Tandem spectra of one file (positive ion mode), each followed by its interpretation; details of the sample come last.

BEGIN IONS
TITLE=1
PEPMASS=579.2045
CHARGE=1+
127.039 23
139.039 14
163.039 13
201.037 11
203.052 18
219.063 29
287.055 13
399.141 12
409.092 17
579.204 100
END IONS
Likely formula C26H36O13 ([M+Na]+, ion C26H36NaO13+). Estimated probability 0.99. Elutes at 4.4 min.
Peak assignments: 127.039 = C6H7O3+; 139.039 = C7H7O3+; 163.039 = C9H7O3+; 201.037 = C6H10NaO6+; 203.052 = C6H12NaO6+; 219.063 = C10H12NaO4+; 287.055 = C15H11O6+; 399.141 = C20H24NaO7+; 579.204 = precursor

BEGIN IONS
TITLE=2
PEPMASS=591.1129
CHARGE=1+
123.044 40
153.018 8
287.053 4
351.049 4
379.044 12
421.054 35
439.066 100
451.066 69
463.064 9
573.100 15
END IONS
Likely formula C30H22O13 ([M+H]+, ion C30H23O13+). Estimated probability 0.94. Elutes at 4.0 min.
Peak assignments: 123.044 = C7H7O2+; 153.018 = C7H5O4+; 379.044 = C20H11O8+; 421.054 = C22H13O9+; 439.066 = C22H15O10+; 451.066 = C23H15O10+; 463.064 = C24H15O10+
Structure candidates for C30H22O13 [M+H]+, most likely first: O=C1c2c(O)cc(O)cc2OC2(c3ccc(O)c(O)c3)Oc3cc(O)c4c(c3C12O)OC(c1ccc(O)c(O)c1)C(O)C4 (in silico), p=0.10; O=C1c2c(O)cc(O)cc2OC12c1c(cc(O)c3c1OC(c1ccc(O)c(O)c1)C(O)C3)OC2(O)c1ccc(O)c(O)c1 (in silico), p=0.04; something else, p=0.86

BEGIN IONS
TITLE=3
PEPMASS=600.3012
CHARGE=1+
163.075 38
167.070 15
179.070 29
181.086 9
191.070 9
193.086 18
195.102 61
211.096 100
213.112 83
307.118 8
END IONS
Likely formula C29H42O12 ([M+NH4]+, ion C29H46NO12+). Estimated probability 0.99. Elutes at 4.9 min.
Peak assignments: 163.075 = C10H11O2+; 167.070 = C9H11O3+; 179.070 = C10H11O3+; 181.086 = C10H13O3+; 191.070 = C11H11O3+; 193.086 = C11H13O3+; 195.102 = C11H15O3+; 211.096 = C11H15O4+; 213.112 = C11H17O4+; 307.118 = C16H19O6+

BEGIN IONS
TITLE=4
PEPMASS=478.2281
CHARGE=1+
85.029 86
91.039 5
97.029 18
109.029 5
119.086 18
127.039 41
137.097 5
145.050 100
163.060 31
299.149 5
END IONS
Likely formula C21H32O11 ([M+NH4]+, ion C21H36NO11+). Estimated probability 0.96. Elutes at 4.4 min.
Peak assignments: 85.029 = C4H5O2+; 91.039 = C3H7O3+; 97.029 = C5H5O2+; 109.029 = C6H5O2+; 119.086 = C9H11+; 127.039 = C6H7O3+; 137.097 = C9H13O+; 145.050 = C6H9O4+; 163.060 = C6H11O5+; 299.149 = C15H23O6+

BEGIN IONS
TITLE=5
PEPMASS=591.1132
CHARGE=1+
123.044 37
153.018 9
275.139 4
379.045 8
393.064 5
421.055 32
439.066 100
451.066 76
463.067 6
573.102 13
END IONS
Likely formula C30H22O13 ([M+H]+, ion C30H23O13+). Estimated probability 0.94. Elutes at 4.1 min.
Peak assignments: 123.044 = C7H7O2+; 153.018 = C7H5O4+; 379.045 = C20H11O8+; 421.055 = C22H13O9+; 439.066 = C22H15O10+; 451.066 = C23H15O10+; 463.067 = C24H15O10+; 573.102 = C30H21O12+ (loss of H2O)
Structure candidates for C30H22O13 [M+H]+, most likely first: O=C1c2c(O)cc(O)cc2OC2(c3ccc(O)c(O)c3)Oc3cc(O)c4c(c3C12O)OC(c1ccc(O)c(O)c1)C(O)C4 (in silico), p=0.10; O=C1c2c(O)cc(O)cc2OC12c1c(cc(O)c3c1OC(c1ccc(O)c(O)c1)C(O)C3)OC2(O)c1ccc(O)c(O)c1 (in silico), p=0.04; something else, p=0.86

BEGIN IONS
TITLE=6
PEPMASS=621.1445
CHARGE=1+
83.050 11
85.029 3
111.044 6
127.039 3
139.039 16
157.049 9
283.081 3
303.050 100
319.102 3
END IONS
The ion is C28H29O16+. Estimated probability 0.99. Elutes at 4.3 min.
Peak assignments: 83.050 = C5H7O+; 111.044 = C6H7O2+; 139.039 = C7H7O3+; 157.049 = C7H9O4+; 303.050 = C15H11O7+

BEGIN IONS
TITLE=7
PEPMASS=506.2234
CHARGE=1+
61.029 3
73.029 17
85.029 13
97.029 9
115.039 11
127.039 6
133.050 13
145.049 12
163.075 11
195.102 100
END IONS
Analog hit: Gaultherin | COC(=O)c1ccccc1OC1OC(COC2OCC(O)C(O)C2O)C(O)C(O)C1O | [M+NH4]+ | delta +42.0470 | +C3H6. Formula C22H32O12, [M+NH4]+. The scaffold is a hypothesis. Elutes at 4.8 min.
Peak assignments: 61.029 = C2H5O2+; 73.029 = C3H5O2+; 85.029 = C4H5O2+; 97.029 = C5H5O2+; 115.039 = C5H7O3+; 127.039 = C6H7O3+; 133.050 = C5H9O4+; 145.049 = C6H9O4+; 163.075 = C10H11O2+; 195.102 = C11H15O3+

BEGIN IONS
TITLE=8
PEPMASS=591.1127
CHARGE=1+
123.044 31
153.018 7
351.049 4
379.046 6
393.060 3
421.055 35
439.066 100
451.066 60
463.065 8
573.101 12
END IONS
Likely formula C30H22O13 ([M+H]+, ion C30H23O13+). Estimated probability 0.94. Elutes at 4.1 min.
Peak assignments: 123.044 = C7H7O2+; 153.018 = C7H5O4+; 379.046 = C20H11O8+; 421.055 = C22H13O9+; 439.066 = C22H15O10+; 451.066 = C23H15O10+; 463.065 = C24H15O10+; 573.101 = C30H21O12+ (loss of H2O)
Structure candidates for C30H22O13 [M+H]+, most likely first: O=C1c2c(O)cc(O)cc2OC2(c3ccc(O)c(O)c3)Oc3cc(O)c4c(c3C12O)OC(c1ccc(O)c(O)c1)C(O)C4 (in silico), p=0.10; O=C1c2c(O)cc(O)cc2OC12c1c(cc(O)c3c1OC(c1ccc(O)c(O)c1)C(O)C3)OC2(O)c1ccc(O)c(O)c1 (in silico), p=0.04; something else, p=0.86

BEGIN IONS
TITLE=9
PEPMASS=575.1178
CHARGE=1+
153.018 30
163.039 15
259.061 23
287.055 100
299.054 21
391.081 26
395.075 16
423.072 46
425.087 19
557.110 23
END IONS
Likely formula C30H22O12 ([M+H]+, ion C30H23O12+). Estimated probability 0.91. Elutes at 4.0 min.
Peak assignments: 153.018 = C7H5O4+; 163.039 = C9H7O3+; 259.061 = C14H11O5+; 287.055 = C15H11O6+; 299.054 = C16H11O6+; 391.081 = C22H15O7+; 395.075 = C21H15O8+; 423.072 = C22H15O9+; 425.087 = C22H17O9+; 557.110 = C30H21O11+ (loss of H2O)
Structure candidates for C30H22O12 [M+H]+, most likely first: O=C1Cc2c(O)cc3c(c2OC1c1ccc(O)c(O)c1)C1c2c(O)cc(O)cc2OC(c2ccc(O)c(O)c2)(O3)C1O (in silico), p=0.06; O=C1Cc2c(O)cc(O)c(C3C(=O)C(c4ccc(O)c(O)c4)Oc4cc(O)cc(O)c43)c2OC1c1ccc(O)c(O)c1, p=0.04; something else, p=0.90

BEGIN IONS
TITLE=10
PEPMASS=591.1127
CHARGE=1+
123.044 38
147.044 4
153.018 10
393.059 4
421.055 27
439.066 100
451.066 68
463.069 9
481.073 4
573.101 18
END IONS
Likely formula C30H22O13 ([M+H]+, ion C30H23O13+). Estimated probability 0.94. Elutes at 4.1 min.
Peak assignments: 123.044 = C7H7O2+; 153.018 = C7H5O4+; 421.055 = C22H13O9+; 439.066 = C22H15O10+; 451.066 = C23H15O10+; 463.069 = C24H15O10+; 573.101 = C30H21O12+ (loss of H2O)
Structure candidates for C30H22O13 [M+H]+, most likely first: O=C1c2c(O)cc(O)cc2OC2(c3ccc(O)c(O)c3)Oc3cc(O)c4c(c3C12O)OC(c1ccc(O)c(O)c1)C(O)C4 (in silico), p=0.10; O=C1c2c(O)cc(O)cc2OC12c1c(cc(O)c3c1OC(c1ccc(O)c(O)c1)C(O)C3)OC2(O)c1ccc(O)c(O)c1 (in silico), p=0.04; something else, p=0.86

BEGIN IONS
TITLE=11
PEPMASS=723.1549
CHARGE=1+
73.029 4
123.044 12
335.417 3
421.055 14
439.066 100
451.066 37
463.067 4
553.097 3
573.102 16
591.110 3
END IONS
Likely formula C35H30O17 ([M+H]+, ion C35H31O17+). Estimated probability 0.91. Elutes at 4.3 min.
Peak assignments: 73.029 = C3H5O2+; 123.044 = C7H7O2+; 421.055 = C22H13O9+; 439.066 = C22H15O10+; 451.066 = C23H15O10+; 463.067 = C24H15O10+; 573.102 = C30H21O12+

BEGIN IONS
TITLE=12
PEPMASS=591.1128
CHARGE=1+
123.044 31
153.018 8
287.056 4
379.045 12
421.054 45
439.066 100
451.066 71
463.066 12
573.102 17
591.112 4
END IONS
The ion is C30H23O13+. Estimated probability 1.00. Elutes at 4.0 min.
Peak assignments: 123.044 = C7H7O2+; 153.018 = C7H5O4+; 379.045 = C20H11O8+; 421.054 = C22H13O9+; 439.066 = C22H15O10+; 451.066 = C23H15O10+; 463.066 = C24H15O10+; 573.102 = C30H21O12+ (loss of H2O); 591.112 = precursor

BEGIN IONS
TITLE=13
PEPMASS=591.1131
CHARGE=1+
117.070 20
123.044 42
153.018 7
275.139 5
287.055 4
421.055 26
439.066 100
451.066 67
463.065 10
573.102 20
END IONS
The ion is C30H23O13+. Estimated probability 1.00. Elutes at 4.2 min.
Peak assignments: 117.070 = C9H9+; 123.044 = C7H7O2+; 153.018 = C7H5O4+; 421.055 = C22H13O9+; 439.066 = C22H15O10+; 451.066 = C23H15O10+; 463.065 = C24H15O10+; 573.102 = C30H21O12+ (loss of H2O)

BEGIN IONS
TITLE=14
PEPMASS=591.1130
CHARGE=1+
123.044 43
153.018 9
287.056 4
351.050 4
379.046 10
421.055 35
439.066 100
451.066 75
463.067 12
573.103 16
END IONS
The ion is C30H23O13+. Estimated probability 1.00. Elutes at 4.0 min.
Peak assignments: 123.044 = C7H7O2+; 153.018 = C7H5O4+; 287.056 = C15H11O6+; 379.046 = C20H11O8+; 421.055 = C22H13O9+; 439.066 = C22H15O10+; 451.066 = C23H15O10+; 463.067 = C24H15O10+; 573.103 = C30H21O12+ (loss of H2O)

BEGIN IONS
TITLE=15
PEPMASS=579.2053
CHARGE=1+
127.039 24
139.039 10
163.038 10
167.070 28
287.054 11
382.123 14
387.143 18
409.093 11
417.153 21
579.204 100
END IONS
Likely formula C26H36O13 ([M+Na]+, ion C26H36NaO13+). Estimated probability 0.91. Elutes at 4.1 min.
Peak assignments: 127.039 = C6H7O3+; 139.039 = C7H7O3+; 163.038 = C9H7O3+; 167.070 = C9H11O3+; 382.123 = C16H23NaO9+•; 417.153 = C20H26NaO8+; 579.204 = precursor

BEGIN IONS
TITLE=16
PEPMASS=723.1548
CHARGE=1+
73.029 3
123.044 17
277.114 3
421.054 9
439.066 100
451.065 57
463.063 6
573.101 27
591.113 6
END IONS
Likely formula C35H30O17 ([M+H]+, ion C35H31O17+). Estimated probability 0.91. Elutes at 4.3 min.
Peak assignments: 123.044 = C7H7O2+; 421.054 = C22H13O9+; 439.066 = C22H15O10+; 451.065 = C23H15O10+; 573.101 = C30H21O12+; 591.113 = C30H23O13+

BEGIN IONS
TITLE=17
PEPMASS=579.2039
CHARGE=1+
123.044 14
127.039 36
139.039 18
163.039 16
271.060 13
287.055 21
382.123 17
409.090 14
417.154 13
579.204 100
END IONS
Likely formula C26H36O13 ([M+Na]+, ion C26H36NaO13+). Likely class: Lignan glycosides. Estimated probability 0.98. Elutes at 4.1 min.
Peak assignments: 123.044 = C7H7O2+; 127.039 = C6H7O3+; 139.039 = C7H7O3+; 163.039 = C9H7O3+; 271.060 = C15H11O5+; 287.055 = C15H11O6+; 382.123 = C16H23NaO9+•; 579.204 = precursor

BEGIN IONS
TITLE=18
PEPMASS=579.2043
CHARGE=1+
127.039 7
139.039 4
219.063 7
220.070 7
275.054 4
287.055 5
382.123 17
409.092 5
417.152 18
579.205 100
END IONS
Likely formula C26H36O13 ([M+Na]+, ion C26H36NaO13+). Likely class: Lignan glycosides. Estimated probability 0.95. Elutes at 4.1 min.
Peak assignments: 127.039 = C6H7O3+; 139.039 = C7H7O3+; 219.063 = C10H12NaO4+; 220.070 = C10H13NaO4+•; 287.055 = C15H11O6+; 382.123 = C16H23NaO9+•; 417.152 = C20H26NaO8+; 579.205 = precursor

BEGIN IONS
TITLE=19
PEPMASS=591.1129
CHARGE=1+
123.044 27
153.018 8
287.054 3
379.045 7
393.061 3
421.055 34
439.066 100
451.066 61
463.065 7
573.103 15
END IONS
The ion is C30H23O13+. Estimated probability 1.00. Elutes at 4.1 min.
Peak assignments: 123.044 = C7H7O2+; 153.018 = C7H5O4+; 379.045 = C20H11O8+; 421.055 = C22H13O9+; 439.066 = C22H15O10+; 451.066 = C23H15O10+; 463.065 = C24H15O10+; 573.103 = C30H21O12+ (loss of H2O)

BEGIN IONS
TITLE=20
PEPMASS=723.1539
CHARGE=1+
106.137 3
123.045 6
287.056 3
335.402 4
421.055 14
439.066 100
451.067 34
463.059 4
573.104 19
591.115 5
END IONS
Likely formula C35H30O17 ([M+H]+, ion C35H31O17+). Estimated probability 0.90. Elutes at 4.1 min.
Peak assignments: 123.045 = C7H7O2+; 421.055 = C22H13O9+; 439.066 = C22H15O10+; 451.067 = C23H15O10+; 573.104 = C30H21O12+; 591.115 = C30H23O13+

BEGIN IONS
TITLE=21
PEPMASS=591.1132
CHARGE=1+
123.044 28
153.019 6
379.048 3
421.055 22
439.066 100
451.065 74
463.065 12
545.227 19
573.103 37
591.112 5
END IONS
Likely formula C30H22O13 ([M+H]+, ion C30H23O13+). Estimated probability 0.93. Elutes at 4.3 min.
Peak assignments: 123.044 = C7H7O2+; 153.019 = C7H5O4+; 421.055 = C22H13O9+; 439.066 = C22H15O10+; 451.065 = C23H15O10+; 463.065 = C24H15O10+; 573.103 = C30H21O12+ (loss of H2O); 591.112 = precursor
Structure candidates for C30H22O13 [M+H]+, most likely first: O=C1c2c(O)cc(O)cc2OC2(c3ccc(O)c(O)c3)Oc3cc(O)c4c(c3C12O)OC(c1ccc(O)c(O)c1)C(O)C4 (in silico), p=0.10; O=C1c2c(O)cc(O)cc2OC12c1c(cc(O)c3c1OC(c1ccc(O)c(O)c1)C(O)C3)OC2(O)c1ccc(O)c(O)c1 (in silico), p=0.04; something else, p=0.86

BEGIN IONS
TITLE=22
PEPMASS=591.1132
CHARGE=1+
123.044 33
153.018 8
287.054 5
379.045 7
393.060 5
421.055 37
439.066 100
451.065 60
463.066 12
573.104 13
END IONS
Likely formula C30H22O13 ([M+H]+, ion C30H23O13+). Estimated probability 0.94. Elutes at 4.0 min.
Peak assignments: 123.044 = C7H7O2+; 153.018 = C7H5O4+; 287.054 = C15H11O6+; 379.045 = C20H11O8+; 393.060 = C21H13O8+; 421.055 = C22H13O9+; 439.066 = C22H15O10+; 451.065 = C23H15O10+; 463.066 = C24H15O10+; 573.104 = C30H21O12+ (loss of H2O)
Structure candidates for C30H22O13 [M+H]+, most likely first: O=C1c2c(O)cc(O)cc2OC2(c3ccc(O)c(O)c3)Oc3cc(O)c4c(c3C12O)OC(c1ccc(O)c(O)c1)C(O)C4 (in silico), p=0.10; O=C1c2c(O)cc(O)cc2OC12c1c(cc(O)c3c1OC(c1ccc(O)c(O)c1)C(O)C3)OC2(O)c1ccc(O)c(O)c1 (in silico), p=0.04; something else, p=0.86

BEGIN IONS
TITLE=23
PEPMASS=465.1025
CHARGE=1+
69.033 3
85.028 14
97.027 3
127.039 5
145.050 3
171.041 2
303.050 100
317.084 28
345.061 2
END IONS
Hyperoside, C21H20O12, [M+H]+, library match (level 2). SMILES O=c1c(OC2OC(CO)C(O)C(O)C2O)c(-c2ccc(O)c(O)c2)oc2cc(O)cc(O)c12 The spectrum does not separate it from Isoquercitroside (O=c1c(OC2OC(C(O)CO)C(O)C2O)c(-c2ccc(O)c(O)c2)oc2cc(O)cc(O)c12). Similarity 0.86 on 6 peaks. Elutes at 4.4 min.
Peak assignments: 85.028 = C4H5O2+; 127.039 = C6H7O3+; 145.050 = C6H9O4+; 303.050 = C15H11O7+

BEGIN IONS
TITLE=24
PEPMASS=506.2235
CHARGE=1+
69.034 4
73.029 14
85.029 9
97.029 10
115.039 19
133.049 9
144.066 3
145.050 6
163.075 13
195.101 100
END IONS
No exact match. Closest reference: Gaultherin, COC(=O)c1ccccc1OC1OC(COC2OCC(O)C(O)C2O)C(O)C(O)C1O ([M+NH4]+ 464.1763), shifted by +42.0470 (+C3H6). That gives C22H32O12 ([M+NH4]+). The formula is firmer than the structure. Elutes at 4.8 min.
Peak assignments: 69.034 = C4H5O+; 73.029 = C3H5O2+; 85.029 = C4H5O2+; 97.029 = C5H5O2+; 115.039 = C5H7O3+; 133.049 = C5H9O4+; 145.050 = C6H9O4+; 163.075 = C10H11O2+; 195.101 = C11H15O3+

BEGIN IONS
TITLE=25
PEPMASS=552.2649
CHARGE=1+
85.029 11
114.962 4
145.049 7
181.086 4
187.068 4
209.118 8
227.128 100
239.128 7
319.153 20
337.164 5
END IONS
Likely formula C24H38O13 ([M+NH4]+, ion C24H42NO13+). Estimated probability 0.99. Elutes at 4.9 min.
Peak assignments: 85.029 = C4H5O2+; 145.049 = C6H9O4+; 181.086 = C10H13O3+; 209.118 = C12H17O3+; 227.128 = C12H19O4+; 239.128 = C13H19O4+

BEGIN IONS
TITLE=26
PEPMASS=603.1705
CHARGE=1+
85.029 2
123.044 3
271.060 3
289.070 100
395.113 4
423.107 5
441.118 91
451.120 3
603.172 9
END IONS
Likely formula C29H30O14 ([M+H]+, ion C29H31O14+). Estimated probability 0.75. Elutes at 3.9 min.
Peak assignments: 289.070 = C15H13O6+; 395.113 = C22H19O7+; 423.107 = C23H19O8+; 441.118 = C23H21O9+; 603.172 = precursor

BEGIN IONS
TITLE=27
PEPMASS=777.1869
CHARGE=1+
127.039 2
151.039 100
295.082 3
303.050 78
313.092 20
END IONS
The ion is C35H37O20+. Estimated probability 0.95. Elutes at 4.2 min.
Peak assignments: 151.039 = C8H7O3+; 303.050 = C15H11O7+; 313.092 = C14H17O8+

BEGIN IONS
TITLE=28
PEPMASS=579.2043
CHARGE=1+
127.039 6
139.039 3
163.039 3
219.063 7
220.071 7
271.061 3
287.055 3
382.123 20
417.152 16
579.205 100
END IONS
Likely formula C26H36O13 ([M+Na]+, ion C26H36NaO13+). Likely class: Lignan glycosides. Estimated probability 0.95. Elutes at 4.1 min.
Peak assignments: 127.039 = C6H7O3+; 139.039 = C7H7O3+; 163.039 = C9H7O3+; 219.063 = C10H12NaO4+; 220.071 = C10H13NaO4+•; 271.061 = C15H11O5+; 287.055 = C15H11O6+; 382.123 = C16H23NaO9+•; 417.152 = C20H26NaO8+; 579.205 = precursor

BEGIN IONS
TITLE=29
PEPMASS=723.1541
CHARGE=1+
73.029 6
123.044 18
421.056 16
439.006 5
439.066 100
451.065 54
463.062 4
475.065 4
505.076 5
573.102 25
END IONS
Likely formula C35H30O17 ([M+H]+, ion C35H31O17+). Estimated probability 0.90. Elutes at 4.3 min.
Peak assignments: 73.029 = C3H5O2+; 123.044 = C7H7O2+; 421.056 = C22H13O9+; 439.066 = C22H15O10+; 451.065 = C23H15O10+; 475.065 = C25H15O10+; 505.076 = C26H17O11+; 573.102 = C30H21O12+

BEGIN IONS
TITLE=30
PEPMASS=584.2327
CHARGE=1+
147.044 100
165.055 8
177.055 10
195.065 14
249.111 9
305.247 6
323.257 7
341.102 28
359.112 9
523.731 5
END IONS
Likely formula C27H34O13 ([M+NH4]+, ion C27H38NO13+). Estimated probability 0.97. Elutes at 4.6 min.
Peak assignments: 147.044 = C9H7O2+; 165.055 = C9H9O3+; 177.055 = C10H9O3+; 195.065 = C10H11O4+; 249.111 = C14H17O4+; 305.247 = C20H33O2+; 359.112 = C19H19O7+

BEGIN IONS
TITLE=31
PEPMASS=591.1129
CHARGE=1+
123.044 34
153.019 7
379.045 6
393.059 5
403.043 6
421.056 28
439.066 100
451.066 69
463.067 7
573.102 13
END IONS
Likely formula C30H22O13 ([M+H]+, ion C30H23O13+). Estimated probability 0.94. Elutes at 4.1 min.
Peak assignments: 123.044 = C7H7O2+; 153.019 = C7H5O4+; 379.045 = C20H11O8+; 421.056 = C22H13O9+; 439.066 = C22H15O10+; 451.066 = C23H15O10+; 463.067 = C24H15O10+; 573.102 = C30H21O12+ (loss of H2O)
Structure candidates for C30H22O13 [M+H]+, most likely first: O=C1c2c(O)cc(O)cc2OC2(c3ccc(O)c(O)c3)Oc3cc(O)c4c(c3C12O)OC(c1ccc(O)c(O)c1)C(O)C4 (in silico), p=0.10; O=C1c2c(O)cc(O)cc2OC12c1c(cc(O)c3c1OC(c1ccc(O)c(O)c1)C(O)C3)OC2(O)c1ccc(O)c(O)c1 (in silico), p=0.04; something else, p=0.86

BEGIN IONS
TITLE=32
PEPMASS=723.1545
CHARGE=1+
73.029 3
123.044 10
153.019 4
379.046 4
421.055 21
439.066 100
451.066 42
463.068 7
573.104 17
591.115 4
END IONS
Likely formula C35H30O17 ([M+H]+, ion C35H31O17+). Estimated probability 0.91. Elutes at 4.1 min.
Peak assignments: 123.044 = C7H7O2+; 421.055 = C22H13O9+; 439.066 = C22H15O10+; 451.066 = C23H15O10+; 463.068 = C24H15O10+; 573.104 = C30H21O12+; 591.115 = C30H23O13+

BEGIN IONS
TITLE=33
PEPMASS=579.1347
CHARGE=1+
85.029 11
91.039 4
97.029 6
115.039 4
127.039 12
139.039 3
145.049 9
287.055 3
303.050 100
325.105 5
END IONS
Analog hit: Quercetin 3-xylosyl-(1->2)-alpha-L-arabinofuranoside | O=c1c(OC2OC(CO)C(O)C2OC2OCC(O)C(O)C2O)c(-c2ccc(O)c(O)c2)oc2cc(O)cc(O)c12 | [M+H]+ | delta +12.0000 | +C. Formula C26H26O15, [M+H]+. Treat the relationship as a lead only. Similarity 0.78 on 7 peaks. Elutes at 4.9 min.
Peak assignments: 85.029 = C4H5O2+; 97.029 = C5H5O2+; 115.039 = C5H7O3+; 127.039 = C6H7O3+; 139.039 = C7H7O3+; 145.049 = C6H9O4+; 287.055 = C15H11O6+; 303.050 = C15H11O7+

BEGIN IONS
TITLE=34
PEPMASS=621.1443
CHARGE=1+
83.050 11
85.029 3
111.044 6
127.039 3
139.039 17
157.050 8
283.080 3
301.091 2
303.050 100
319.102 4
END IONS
The ion is C28H29O16+. Estimated probability 0.99. Elutes at 4.3 min.
Peak assignments: 83.050 = C5H7O+; 111.044 = C6H7O2+; 139.039 = C7H7O3+; 157.050 = C7H9O4+; 303.050 = C15H11O7+

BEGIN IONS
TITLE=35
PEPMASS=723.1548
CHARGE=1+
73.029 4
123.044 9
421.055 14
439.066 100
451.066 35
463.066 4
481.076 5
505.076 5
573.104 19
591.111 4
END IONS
Likely formula C35H30O17 ([M+H]+, ion C35H31O17+). Estimated probability 0.91. Elutes at 4.2 min.
Peak assignments: 123.044 = C7H7O2+; 421.055 = C22H13O9+; 439.066 = C22H15O10+; 451.066 = C23H15O10+; 481.076 = C24H17O11+; 505.076 = C26H17O11+; 573.104 = C30H21O12+; 591.111 = C30H23O13+

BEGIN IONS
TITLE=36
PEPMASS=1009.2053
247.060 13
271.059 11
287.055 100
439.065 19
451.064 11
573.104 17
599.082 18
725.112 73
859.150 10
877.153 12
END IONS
No annotation. Elutes at 4.4 min.

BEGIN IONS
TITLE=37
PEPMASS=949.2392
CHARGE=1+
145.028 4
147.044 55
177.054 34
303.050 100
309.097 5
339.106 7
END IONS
The ion is C46H45O22+. Estimated probability 0.99. Elutes at 4.7 min.
Peak assignments: 145.028 = C9H5O2+; 147.044 = C9H7O2+; 177.054 = C10H9O3+; 303.050 = C15H11O7+; 309.097 = C15H17O7+

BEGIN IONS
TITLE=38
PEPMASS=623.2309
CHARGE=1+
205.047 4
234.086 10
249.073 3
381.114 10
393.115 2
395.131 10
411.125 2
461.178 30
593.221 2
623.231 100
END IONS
Likely formula C28H40O14 ([M+Na]+, ion C28H40NaO14+). Estimated probability 0.99. Elutes at 4.2 min.
Peak assignments: 205.047 = C9H10NaO4+; 234.086 = C11H15NaO4+•; 249.073 = C11H14NaO5+; 381.114 = C16H22NaO9+; 393.115 = C17H22NaO9+; 395.131 = C17H24NaO9+; 411.125 = C17H24NaO10+; 461.178 = C22H30NaO9+; 593.221 = C27H38NaO13+ (loss of CH2O); 623.231 = precursor
Structure candidates for C28H40O14 [M+Na]+, most likely first: COc1cc(CCCO)cc(OC)c1OC(CO)C(O)c1cc(OC)c(OC2OC(CO)C(O)C(O)C2O)c(OC)c1 (in silico), p=0.16; something else, p=0.84

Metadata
Species: Vaccinium macrocarpon
Instrument: Orbitrap Fusion
Study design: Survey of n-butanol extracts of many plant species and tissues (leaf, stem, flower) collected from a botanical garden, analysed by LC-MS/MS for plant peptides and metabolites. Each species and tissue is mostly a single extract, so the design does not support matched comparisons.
Setting: botanical garden, adult live plants
Material: leaf
Study: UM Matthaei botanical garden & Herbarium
